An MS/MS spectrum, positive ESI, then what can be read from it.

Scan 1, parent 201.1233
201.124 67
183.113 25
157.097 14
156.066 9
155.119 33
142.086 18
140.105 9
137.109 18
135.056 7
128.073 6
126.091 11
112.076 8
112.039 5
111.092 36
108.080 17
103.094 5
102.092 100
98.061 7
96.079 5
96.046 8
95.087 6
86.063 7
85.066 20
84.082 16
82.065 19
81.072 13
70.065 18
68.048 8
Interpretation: The ion is C9H17N2O3+. (p = 0.99). Retention time: 19 s.
Peak formulas, by exact mass: 70.065 C4H8N+ loss of C5H9NO3; 82.065 C5H8N+ loss of C4H9NO3; 85.066 C5H9O+ loss of C4H8N2O2; 102.092 C5H12NO+ loss of C4H5NO2; 108.080 C7H10N+ loss of C2H7NO3; 111.092 C6H11N2+ loss of C3H6O3; 112.039 C5H6NO2+ loss of C4H11NO; 112.076 C6H10NO+ loss of C3H7NO2; 126.091 C7H12NO+ loss of C2H5NO2; 135.056 C7H7N2O+ loss of C2H10O2; 142.086 C7H12NO2+ loss of C2H5NO; 155.119 C8H15N2O+ loss of CH2O2; 156.066 C7H10NO3+ loss of C2H7N; 157.097 C7H13N2O2+ loss of C2H4O; 183.113 C9H15N2O2+ loss of H2O; 201.124 C9H17N2O3+ precursor

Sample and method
Sample origin: Ceratotherium simum simum
MS platform: maXis
Preparation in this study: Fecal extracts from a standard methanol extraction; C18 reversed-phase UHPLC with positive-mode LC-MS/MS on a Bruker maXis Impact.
Study design: Untargeted metabolomics of fecal extracts from southern white rhinoceros sampled as numbered animals and wells.
Method: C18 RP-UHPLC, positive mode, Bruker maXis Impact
Extract: methanol
Material: feces
Project: SD Zoo - TheWilds - Maxis
